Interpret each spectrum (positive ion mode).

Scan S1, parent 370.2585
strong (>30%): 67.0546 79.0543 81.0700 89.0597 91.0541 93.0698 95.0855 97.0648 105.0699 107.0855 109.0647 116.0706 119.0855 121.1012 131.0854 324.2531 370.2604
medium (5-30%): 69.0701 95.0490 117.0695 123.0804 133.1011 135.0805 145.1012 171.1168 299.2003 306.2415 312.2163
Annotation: Ion formula C20H36NO5+; adduct and structure open. Confidence 1.00. It comes off at 2.9 min.
Peak assignments: 67.0546 C5H7+; 69.0701 C5H9+; 79.0543 C6H7+; 81.0700 C6H9+; 91.0541 C7H7+; 93.0698 C7H9+; 95.0490 C6H7O+; 95.0855 C7H11+; 97.0648 C6H9O+; 105.0699 C8H9+; 107.0855 C8H11+; 109.0647 C7H9O+; 117.0695 C9H9+; 119.0855 C9H11+; 123.0804 C8H11O+; 131.0854 C10H11+; 133.1011 C10H13+; 135.0805 C9H11O+; 145.1012 C11H13+; 171.1168 C13H15+; 299.2003 C20H27O2+; 306.2415 C19H32NO2+; 312.2163 C17H30NO4+; 324.2531 C19H34NO3+; 370.2604 precursor

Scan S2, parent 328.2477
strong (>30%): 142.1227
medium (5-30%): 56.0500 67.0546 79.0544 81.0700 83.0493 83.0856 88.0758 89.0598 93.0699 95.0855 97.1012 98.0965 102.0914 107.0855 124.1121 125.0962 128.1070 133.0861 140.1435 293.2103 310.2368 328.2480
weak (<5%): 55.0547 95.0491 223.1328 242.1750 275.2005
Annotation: Ion formula C18H34NO4+; adduct and structure open. Confidence 0.98. It comes off at 2.7 min.
Peak assignments: 55.0547 C4H7+; 56.0500 C3H6N+; 67.0546 C5H7+; 79.0544 C6H7+; 81.0700 C6H9+; 83.0493 C5H7O+; 83.0856 C6H11+; 88.0758 C4H10NO+; 93.0699 C7H9+; 95.0491 C6H7O+; 95.0855 C7H11+; 97.1012 C7H13+; 98.0965 C6H12N+; 102.0914 C5H12NO+; 107.0855 C8H11+; 124.1121 C8H14N+; 125.0962 C8H13O+; 128.1070 C7H14NO+; 140.1435 C9H18N+; 142.1227 C8H16NO+; 242.1750 C13H24NO3+; 275.2005 C18H27O2+; 293.2103 C18H29O3+; 310.2368 C18H32NO3+; 328.2480 precursor

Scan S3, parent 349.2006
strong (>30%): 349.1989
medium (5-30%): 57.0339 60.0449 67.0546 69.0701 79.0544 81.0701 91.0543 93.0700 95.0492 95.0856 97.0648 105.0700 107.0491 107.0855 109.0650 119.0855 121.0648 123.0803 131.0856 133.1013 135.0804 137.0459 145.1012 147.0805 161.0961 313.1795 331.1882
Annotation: Ion formula C20H29O5+; adduct and structure open. Confidence 1.00. It comes off at 2.6 min.
Peak assignments: 57.0339 C3H5O+; 67.0546 C5H7+; 69.0701 C5H9+; 79.0544 C6H7+; 81.0701 C6H9+; 91.0543 C7H7+; 93.0700 C7H9+; 95.0492 C6H7O+; 95.0856 C7H11+; 97.0648 C6H9O+; 105.0700 C8H9+; 107.0491 C7H7O+; 107.0855 C8H11+; 109.0650 C7H9O+; 119.0855 C9H11+; 121.0648 C8H9O+; 123.0803 C8H11O+; 131.0856 C10H11+; 133.1013 C10H13+; 135.0804 C9H11O+; 145.1012 C11H13+; 147.0805 C10H11O+; 161.0961 C11H13O+; 313.1795 C20H25O3+; 331.1882 C20H27O4+; 349.1989 precursor

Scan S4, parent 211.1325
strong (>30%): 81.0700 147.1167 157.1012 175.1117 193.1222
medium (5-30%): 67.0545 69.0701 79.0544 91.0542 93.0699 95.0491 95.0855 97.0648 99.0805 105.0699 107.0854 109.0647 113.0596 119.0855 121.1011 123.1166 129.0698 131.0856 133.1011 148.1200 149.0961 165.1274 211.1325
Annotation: Ion formula C12H19O3+; adduct and structure open. Confidence 1.00. It comes off at 3.0 min.
Peak assignments: 67.0545 C5H7+; 69.0701 C5H9+; 79.0544 C6H7+; 81.0700 C6H9+; 91.0542 C7H7+; 93.0699 C7H9+; 95.0491 C6H7O+; 95.0855 C7H11+; 97.0648 C6H9O+; 99.0805 C6H11O+; 105.0699 C8H9+; 107.0854 C8H11+; 109.0647 C7H9O+; 113.0596 C6H9O2+; 119.0855 C9H11+; 123.1166 C9H15+; 129.0698 C10H9+; 131.0856 C10H11+; 133.1011 C10H13+; 147.1167 C11H15+; 149.0961 C10H13O+; 157.1012 C12H13+; 165.1274 C11H17O+; 175.1117 C12H15O+; 193.1222 C12H17O2+; 211.1325 precursor

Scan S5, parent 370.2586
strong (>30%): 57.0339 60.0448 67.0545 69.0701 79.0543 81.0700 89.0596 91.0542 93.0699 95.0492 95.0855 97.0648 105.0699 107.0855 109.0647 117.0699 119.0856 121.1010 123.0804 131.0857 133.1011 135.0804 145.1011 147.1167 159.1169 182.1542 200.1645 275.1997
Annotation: Ion formula C20H36NO5+; adduct and structure open. Confidence 1.00. It comes off at 2.7 min.
Peak assignments: 57.0339 C3H5O+; 67.0545 C5H7+; 69.0701 C5H9+; 79.0543 C6H7+; 81.0700 C6H9+; 91.0542 C7H7+; 93.0699 C7H9+; 95.0492 C6H7O+; 95.0855 C7H11+; 97.0648 C6H9O+; 105.0699 C8H9+; 107.0855 C8H11+; 109.0647 C7H9O+; 117.0699 C9H9+; 119.0856 C9H11+; 123.0804 C8H11O+; 131.0857 C10H11+; 133.1011 C10H13+; 135.0804 C9H11O+; 145.1011 C11H13+; 147.1167 C11H15+; 159.1169 C12H15+; 182.1542 C11H20NO+; 200.1645 C11H22NO2+; 275.1997 C18H27O2+

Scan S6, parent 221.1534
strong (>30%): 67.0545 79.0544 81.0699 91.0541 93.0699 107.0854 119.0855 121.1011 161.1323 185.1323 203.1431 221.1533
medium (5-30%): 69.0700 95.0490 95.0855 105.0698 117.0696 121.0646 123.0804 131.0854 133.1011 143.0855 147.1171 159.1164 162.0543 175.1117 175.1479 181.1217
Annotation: Ion formula C14H21O2+; adduct and structure open. Confidence 1.00. It comes off at 3.2 min.
Peak assignments: 67.0545 C5H7+; 69.0700 C5H9+; 79.0544 C6H7+; 81.0699 C6H9+; 91.0541 C7H7+; 93.0699 C7H9+; 95.0490 C6H7O+; 95.0855 C7H11+; 105.0698 C8H9+; 107.0854 C8H11+; 117.0696 C9H9+; 119.0855 C9H11+; 121.0646 C8H9O+; 123.0804 C8H11O+; 131.0854 C10H11+; 133.1011 C10H13+; 143.0855 C11H11+; 147.1171 C11H15+; 159.1164 C12H15+; 161.1323 C12H17+; 175.1117 C12H15O+; 175.1479 C13H19+; 181.1217 C11H17O2+; 185.1323 C14H17+; 203.1431 C14H19O+; 221.1533 precursor

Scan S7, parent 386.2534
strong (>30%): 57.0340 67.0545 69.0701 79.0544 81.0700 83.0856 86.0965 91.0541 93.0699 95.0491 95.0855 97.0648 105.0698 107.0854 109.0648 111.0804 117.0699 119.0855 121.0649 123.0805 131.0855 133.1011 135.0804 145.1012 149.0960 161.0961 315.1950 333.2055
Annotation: Ion formula C20H36NO6+; adduct and structure open. Confidence 1.00. It comes off at 2.7 min.
Peak assignments: 57.0340 C3H5O+; 67.0545 C5H7+; 69.0701 C5H9+; 79.0544 C6H7+; 81.0700 C6H9+; 83.0856 C6H11+; 91.0541 C7H7+; 93.0699 C7H9+; 95.0491 C6H7O+; 95.0855 C7H11+; 97.0648 C6H9O+; 105.0698 C8H9+; 107.0854 C8H11+; 109.0648 C7H9O+; 111.0804 C7H11O+; 117.0699 C9H9+; 119.0855 C9H11+; 121.0649 C8H9O+; 123.0805 C8H11O+; 131.0855 C10H11+; 133.1011 C10H13+; 135.0804 C9H11O+; 145.1012 C11H13+; 149.0960 C10H13O+; 161.0961 C11H13O+; 315.1950 C20H27O3+; 333.2055 C20H29O4+

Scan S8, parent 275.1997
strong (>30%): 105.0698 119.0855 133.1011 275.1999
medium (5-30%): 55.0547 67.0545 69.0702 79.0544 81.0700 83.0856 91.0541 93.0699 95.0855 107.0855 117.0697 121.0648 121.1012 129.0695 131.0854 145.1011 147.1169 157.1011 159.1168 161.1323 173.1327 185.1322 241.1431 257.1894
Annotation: Ion formula C18H27O2+; adduct and structure open. Confidence 1.00. It comes off at 2.8 min.
Peak assignments: 55.0547 C4H7+; 67.0545 C5H7+; 69.0702 C5H9+; 79.0544 C6H7+; 81.0700 C6H9+; 83.0856 C6H11+; 91.0541 C7H7+; 93.0699 C7H9+; 95.0855 C7H11+; 105.0698 C8H9+; 107.0855 C8H11+; 117.0697 C9H9+; 119.0855 C9H11+; 121.0648 C8H9O+; 129.0695 C10H9+; 131.0854 C10H11+; 133.1011 C10H13+; 145.1011 C11H13+; 147.1169 C11H15+; 157.1011 C12H13+; 159.1168 C12H15+; 161.1323 C12H17+; 173.1327 C13H17+; 185.1322 C14H17+; 257.1894 C18H25O+; 275.1999 precursor

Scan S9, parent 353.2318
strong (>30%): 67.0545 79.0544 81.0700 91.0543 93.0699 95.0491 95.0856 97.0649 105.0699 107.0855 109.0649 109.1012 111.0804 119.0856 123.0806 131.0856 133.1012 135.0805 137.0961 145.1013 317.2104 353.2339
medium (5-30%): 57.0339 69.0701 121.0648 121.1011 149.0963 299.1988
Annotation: Ion formula C20H33O5+; adduct and structure open. Confidence 1.00. It comes off at 2.7 min.
Peak assignments: 57.0339 C3H5O+; 67.0545 C5H7+; 69.0701 C5H9+; 79.0544 C6H7+; 81.0700 C6H9+; 91.0543 C7H7+; 93.0699 C7H9+; 95.0491 C6H7O+; 95.0856 C7H11+; 97.0649 C6H9O+; 105.0699 C8H9+; 107.0855 C8H11+; 109.0649 C7H9O+; 109.1012 C8H13+; 111.0804 C7H11O+; 119.0856 C9H11+; 121.0648 C8H9O+; 123.0806 C8H11O+; 131.0856 C10H11+; 133.1012 C10H13+; 135.0805 C9H11O+; 137.0961 C9H13O+; 145.1013 C11H13+; 149.0963 C10H13O+; 299.1988 C20H27O2+; 317.2104 C20H29O3+; 353.2339 precursor

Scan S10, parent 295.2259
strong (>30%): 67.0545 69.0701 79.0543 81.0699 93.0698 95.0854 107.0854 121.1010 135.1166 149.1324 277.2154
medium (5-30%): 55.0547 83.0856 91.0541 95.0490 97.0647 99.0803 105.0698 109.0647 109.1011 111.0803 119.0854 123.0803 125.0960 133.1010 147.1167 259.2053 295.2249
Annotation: Ion formula C18H31O3+; adduct and structure open. Confidence 1.00. It comes off at 3.0 min.
Peak assignments: 55.0547 C4H7+; 67.0545 C5H7+; 69.0701 C5H9+; 79.0543 C6H7+; 81.0699 C6H9+; 83.0856 C6H11+; 91.0541 C7H7+; 93.0698 C7H9+; 95.0490 C6H7O+; 95.0854 C7H11+; 97.0647 C6H9O+; 99.0803 C6H11O+; 105.0698 C8H9+; 107.0854 C8H11+; 109.0647 C7H9O+; 109.1011 C8H13+; 111.0803 C7H11O+; 119.0854 C9H11+; 123.0803 C8H11O+; 125.0960 C8H13O+; 133.1010 C10H13+; 135.1166 C10H15+; 147.1167 C11H15+; 149.1324 C11H17+; 259.2053 C18H27O+; 277.2154 C18H29O2+; 295.2249 precursor

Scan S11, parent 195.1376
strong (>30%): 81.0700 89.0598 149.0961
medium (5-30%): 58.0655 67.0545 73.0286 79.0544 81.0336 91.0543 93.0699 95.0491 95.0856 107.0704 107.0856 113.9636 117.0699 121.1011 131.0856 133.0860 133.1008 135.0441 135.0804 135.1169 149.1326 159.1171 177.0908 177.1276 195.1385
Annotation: Ion formula C12H19O2+; adduct and structure open. Confidence 1.00. It comes off at 2.7 min.
Peak assignments: 67.0545 C5H7+; 73.0286 C3H5O2+; 79.0544 C6H7+; 81.0336 C5H5O+; 81.0700 C6H9+; 91.0543 C7H7+; 93.0699 C7H9+; 95.0491 C6H7O+; 95.0856 C7H11+; 107.0856 C8H11+; 117.0699 C9H9+; 131.0856 C10H11+; 133.1008 C10H13+; 135.0804 C9H11O+; 135.1169 C10H15+; 149.0961 C10H13O+; 149.1326 C11H17+; 159.1171 C12H15+; 177.1276 C12H17O+; 195.1385 precursor

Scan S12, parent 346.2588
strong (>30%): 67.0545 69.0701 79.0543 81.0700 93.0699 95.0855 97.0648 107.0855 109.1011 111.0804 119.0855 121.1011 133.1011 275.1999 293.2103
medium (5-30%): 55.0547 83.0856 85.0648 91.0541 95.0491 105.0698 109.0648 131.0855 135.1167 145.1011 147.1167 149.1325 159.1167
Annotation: Ion formula C18H36NO5+; adduct and structure open. Confidence 1.00. It comes off at 3.2 min.
Peak assignments: 55.0547 C4H7+; 67.0545 C5H7+; 69.0701 C5H9+; 79.0543 C6H7+; 81.0700 C6H9+; 83.0856 C6H11+; 85.0648 C5H9O+; 91.0541 C7H7+; 93.0699 C7H9+; 95.0491 C6H7O+; 95.0855 C7H11+; 97.0648 C6H9O+; 105.0698 C8H9+; 107.0855 C8H11+; 109.0648 C7H9O+; 109.1011 C8H13+; 111.0804 C7H11O+; 119.0855 C9H11+; 131.0855 C10H11+; 133.1011 C10H13+; 135.1167 C10H15+; 145.1011 C11H13+; 147.1167 C11H15+; 149.1325 C11H17+; 159.1167 C12H15+; 275.1999 C18H27O2+; 293.2103 C18H29O3+

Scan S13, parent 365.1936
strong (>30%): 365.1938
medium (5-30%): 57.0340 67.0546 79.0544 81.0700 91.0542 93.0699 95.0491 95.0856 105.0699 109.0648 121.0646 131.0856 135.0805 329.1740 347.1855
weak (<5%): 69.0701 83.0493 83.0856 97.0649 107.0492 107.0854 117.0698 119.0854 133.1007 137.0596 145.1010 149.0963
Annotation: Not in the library, but it fragments like Nodosin (C=C1C(=O)C23CC1CC(O)C2C12COC(O)C1C(C)(C)CCC2OC3=O) offset by +2.0157 = +H2. That gives C20H28O6 ([M+H]+). The scaffold is a hypothesis. It comes off at 2.8 min.
Peak assignments: 57.0340 C3H5O+; 67.0546 C5H7+; 69.0701 C5H9+; 79.0544 C6H7+; 81.0700 C6H9+; 83.0856 C6H11+; 91.0542 C7H7+; 93.0699 C7H9+; 95.0491 C6H7O+; 95.0856 C7H11+; 97.0649 C6H9O+; 105.0699 C8H9+; 107.0492 C7H7O+; 107.0854 C8H11+; 109.0648 C7H9O+; 117.0698 C9H9+; 119.0854 C9H11+; 121.0646 C8H9O+; 131.0856 C10H11+; 133.1007 C10H13+; 135.0805 C9H11O+; 137.0596 C8H9O2+; 145.1010 C11H13+; 365.1938 precursor

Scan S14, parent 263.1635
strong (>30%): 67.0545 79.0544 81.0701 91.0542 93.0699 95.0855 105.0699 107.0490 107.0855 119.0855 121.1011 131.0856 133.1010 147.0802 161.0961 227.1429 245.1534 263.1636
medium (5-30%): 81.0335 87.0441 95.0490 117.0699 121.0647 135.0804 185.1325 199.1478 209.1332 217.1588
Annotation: Ion formula C16H23O3+; adduct and structure open. Confidence 1.00. It comes off at 2.9 min.
Peak assignments: 67.0545 C5H7+; 79.0544 C6H7+; 81.0335 C5H5O+; 81.0701 C6H9+; 87.0441 C4H7O2+; 91.0542 C7H7+; 93.0699 C7H9+; 95.0490 C6H7O+; 95.0855 C7H11+; 105.0699 C8H9+; 107.0490 C7H7O+; 107.0855 C8H11+; 117.0699 C9H9+; 119.0855 C9H11+; 121.0647 C8H9O+; 131.0856 C10H11+; 133.1010 C10H13+; 135.0804 C9H11O+; 147.0802 C10H11O+; 161.0961 C11H13O+; 185.1325 C14H17+; 199.1478 C15H19+; 209.1332 C16H17+; 217.1588 C15H21O+; 227.1429 C16H19O+; 245.1534 C16H21O2+; 263.1636 precursor

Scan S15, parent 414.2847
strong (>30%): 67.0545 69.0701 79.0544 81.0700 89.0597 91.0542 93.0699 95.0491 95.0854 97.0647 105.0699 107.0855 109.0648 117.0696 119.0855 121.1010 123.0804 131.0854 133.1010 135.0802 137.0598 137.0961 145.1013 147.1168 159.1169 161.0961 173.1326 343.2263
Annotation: C22H40NO6+; most likely C22H36O6 as [M+NH4]+. No structure assigned. Confidence 0.98. It comes off at 2.9 min.
Peak assignments: 67.0545 C5H7+; 69.0701 C5H9+; 79.0544 C6H7+; 81.0700 C6H9+; 91.0542 C7H7+; 93.0699 C7H9+; 95.0491 C6H7O+; 95.0854 C7H11+; 97.0647 C6H9O+; 105.0699 C8H9+; 107.0855 C8H11+; 109.0648 C7H9O+; 117.0696 C9H9+; 119.0855 C9H11+; 123.0804 C8H11O+; 131.0854 C10H11+; 133.1010 C10H13+; 135.0802 C9H11O+; 137.0598 C8H9O2+; 137.0961 C9H13O+; 145.1013 C11H13+; 147.1168 C11H15+; 159.1169 C12H15+; 161.0961 C11H13O+; 173.1326 C13H17+; 343.2263 C22H31O3+

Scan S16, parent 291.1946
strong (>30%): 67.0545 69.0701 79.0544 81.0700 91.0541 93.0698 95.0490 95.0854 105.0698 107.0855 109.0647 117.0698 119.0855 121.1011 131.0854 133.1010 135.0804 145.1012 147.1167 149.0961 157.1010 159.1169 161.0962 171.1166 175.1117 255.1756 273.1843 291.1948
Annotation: Level 3: related to the [M+H]+ ion of 8-[3-oxo-2-[(E)-pent-2-enyl]cyclopenten-1-yl]octanoic acid, CCC=CCC1=C(CCCCCCCC(=O)O)CCC1=O, with -H2 (-2.0157 Da). So [M+H]+ of C18H26O3. Suggests two fewer hydrogens (one more ring or double bond). The link is tentative. It comes off at 2.8 min.
Peak assignments: 79.0544 C6H7+; 81.0700 C6H9+; 91.0541 C7H7+; 93.0698 C7H9+; 95.0490 C6H7O+; 95.0854 C7H11+; 105.0698 C8H9+; 107.0855 C8H11+; 109.0647 C7H9O+; 117.0698 C9H9+; 119.0855 C9H11+; 131.0854 C10H11+; 133.1010 C10H13+; 135.0804 C9H11O+; 145.1012 C11H13+; 147.1167 C11H15+; 149.0961 C10H13O+; 157.1010 C12H13+; 159.1169 C12H15+; 161.0962 C11H13O+; 171.1166 C13H15+; 175.1117 C12H15O+; 255.1756 C18H23O+; 273.1843 C18H25O2+; 291.1948 precursor

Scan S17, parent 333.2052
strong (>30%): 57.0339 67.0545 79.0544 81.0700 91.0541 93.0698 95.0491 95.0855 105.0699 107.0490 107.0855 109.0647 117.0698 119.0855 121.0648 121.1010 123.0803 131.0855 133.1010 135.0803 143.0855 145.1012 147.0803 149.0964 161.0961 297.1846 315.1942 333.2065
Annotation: Ion formula C20H29O4+; adduct and structure open. Confidence 1.00. It comes off at 2.8 min.
Peak assignments: 57.0339 C3H5O+; 67.0545 C5H7+; 79.0544 C6H7+; 81.0700 C6H9+; 91.0541 C7H7+; 93.0698 C7H9+; 95.0491 C6H7O+; 95.0855 C7H11+; 105.0699 C8H9+; 107.0490 C7H7O+; 107.0855 C8H11+; 109.0647 C7H9O+; 117.0698 C9H9+; 119.0855 C9H11+; 121.0648 C8H9O+; 123.0803 C8H11O+; 131.0855 C10H11+; 133.1010 C10H13+; 135.0803 C9H11O+; 143.0855 C11H11+; 145.1012 C11H13+; 147.0803 C10H11O+; 149.0964 C10H13O+; 161.0961 C11H13O+; 297.1846 C20H25O2+; 315.1942 C20H27O3+; 333.2065 precursor

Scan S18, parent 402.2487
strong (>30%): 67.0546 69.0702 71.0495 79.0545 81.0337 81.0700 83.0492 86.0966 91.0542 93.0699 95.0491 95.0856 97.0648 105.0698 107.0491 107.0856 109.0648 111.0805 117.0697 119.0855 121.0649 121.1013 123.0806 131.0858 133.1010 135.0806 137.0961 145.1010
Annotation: Ion formula C20H36NO7+; adduct and structure open. This ion alone may not settle the call. Confidence 0.98. It comes off at 2.7 min.
Peak assignments: 67.0546 C5H7+; 69.0702 C5H9+; 71.0495 C4H7O+; 79.0545 C6H7+; 81.0337 C5H5O+; 81.0700 C6H9+; 83.0492 C5H7O+; 86.0966 C5H12N+; 91.0542 C7H7+; 93.0699 C7H9+; 95.0491 C6H7O+; 95.0856 C7H11+; 97.0648 C6H9O+; 105.0698 C8H9+; 107.0491 C7H7O+; 107.0856 C8H11+; 109.0648 C7H9O+; 111.0805 C7H11O+; 117.0697 C9H9+; 119.0855 C9H11+; 121.0649 C8H9O+; 123.0806 C8H11O+; 131.0858 C10H11+; 133.1010 C10H13+; 135.0806 C9H11O+; 137.0961 C9H13O+; 145.1010 C11H13+

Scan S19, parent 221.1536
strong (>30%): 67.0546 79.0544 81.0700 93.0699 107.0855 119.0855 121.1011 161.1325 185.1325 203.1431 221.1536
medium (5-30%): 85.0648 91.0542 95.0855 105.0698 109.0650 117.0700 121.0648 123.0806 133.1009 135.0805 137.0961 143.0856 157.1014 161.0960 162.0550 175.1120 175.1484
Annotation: Ion formula C14H21O2+; adduct and structure open. Confidence 1.00. It comes off at 2.7 min.
Peak assignments: 67.0546 C5H7+; 79.0544 C6H7+; 81.0700 C6H9+; 85.0648 C5H9O+; 91.0542 C7H7+; 93.0699 C7H9+; 95.0855 C7H11+; 105.0698 C8H9+; 107.0855 C8H11+; 109.0650 C7H9O+; 117.0700 C9H9+; 119.0855 C9H11+; 121.0648 C8H9O+; 123.0806 C8H11O+; 133.1009 C10H13+; 135.0805 C9H11O+; 137.0961 C9H13O+; 143.0856 C11H11+; 157.1014 C12H13+; 161.0960 C11H13O+; 161.1325 C12H17+; 175.1120 C12H15O+; 175.1484 C13H19+; 185.1325 C14H17+; 203.1431 C14H19O+; 221.1536 precursor

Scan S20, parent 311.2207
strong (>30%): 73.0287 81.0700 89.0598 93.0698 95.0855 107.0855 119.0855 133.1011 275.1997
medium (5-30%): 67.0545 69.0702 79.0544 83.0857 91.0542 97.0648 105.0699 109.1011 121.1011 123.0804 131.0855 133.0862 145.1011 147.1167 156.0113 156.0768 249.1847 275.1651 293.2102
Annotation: Ion formula C18H31O4+; adduct and structure open. Confidence 1.00. It comes off at 2.7 min.
Peak assignments: 67.0545 C5H7+; 69.0702 C5H9+; 73.0287 C3H5O2+; 79.0544 C6H7+; 81.0700 C6H9+; 83.0857 C6H11+; 91.0542 C7H7+; 93.0698 C7H9+; 95.0855 C7H11+; 97.0648 C6H9O+; 105.0699 C8H9+; 107.0855 C8H11+; 109.1011 C8H13+; 119.0855 C9H11+; 123.0804 C8H11O+; 131.0855 C10H11+; 133.1011 C10H13+; 145.1011 C11H13+; 147.1167 C11H15+; 249.1847 C16H25O2+; 275.1997 C18H27O2+; 293.2102 C18H29O3+

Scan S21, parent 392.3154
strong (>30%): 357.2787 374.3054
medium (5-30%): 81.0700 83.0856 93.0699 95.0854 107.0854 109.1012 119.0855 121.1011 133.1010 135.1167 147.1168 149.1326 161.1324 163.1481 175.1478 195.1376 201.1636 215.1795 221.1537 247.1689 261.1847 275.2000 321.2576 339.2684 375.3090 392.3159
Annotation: Ion formula C24H42NO3+; adduct and structure open. Class: Steroids and steroid derivatives. Confidence 1.00. It comes off at 3.1 min.
Peak assignments: 81.0700 C6H9+; 83.0856 C6H11+; 93.0699 C7H9+; 95.0854 C7H11+; 107.0854 C8H11+; 109.1012 C8H13+; 119.0855 C9H11+; 133.1010 C10H13+; 135.1167 C10H15+; 147.1168 C11H15+; 149.1326 C11H17+; 161.1324 C12H17+; 163.1481 C12H19+; 175.1478 C13H19+; 195.1376 C12H19O2+; 201.1636 C15H21+; 215.1795 C16H23+; 221.1537 C14H21O2+; 247.1689 C16H23O2+; 261.1847 C17H25O2+; 275.2000 C18H27O2+; 321.2576 C24H33+; 339.2684 C24H35O+; 357.2787 C24H37O2+; 374.3054 C24H40NO2+; 392.3159 precursor

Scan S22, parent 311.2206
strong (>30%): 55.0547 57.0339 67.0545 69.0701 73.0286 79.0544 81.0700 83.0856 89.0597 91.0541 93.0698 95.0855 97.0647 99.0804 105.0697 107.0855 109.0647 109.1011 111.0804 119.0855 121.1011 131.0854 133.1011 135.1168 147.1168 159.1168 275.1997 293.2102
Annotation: Ion formula C18H31O4+; adduct and structure open. Confidence 1.00. It comes off at 2.9 min.
Peak assignments: 55.0547 C4H7+; 57.0339 C3H5O+; 67.0545 C5H7+; 69.0701 C5H9+; 73.0286 C3H5O2+; 79.0544 C6H7+; 81.0700 C6H9+; 83.0856 C6H11+; 91.0541 C7H7+; 93.0698 C7H9+; 95.0855 C7H11+; 97.0647 C6H9O+; 99.0804 C6H11O+; 105.0697 C8H9+; 107.0855 C8H11+; 109.0647 C7H9O+; 109.1011 C8H13+; 111.0804 C7H11O+; 119.0855 C9H11+; 131.0854 C10H11+; 133.1011 C10H13+; 135.1168 C10H15+; 147.1168 C11H15+; 159.1168 C12H15+; 275.1997 C18H27O2+; 293.2102 C18H29O3+

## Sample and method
Source given for the study: environmental samples
MS platform: Q Exactive
Preparation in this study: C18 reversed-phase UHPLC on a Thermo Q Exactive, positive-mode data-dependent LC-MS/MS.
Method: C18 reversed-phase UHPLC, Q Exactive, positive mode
Title: EMP 500 Metabolomics
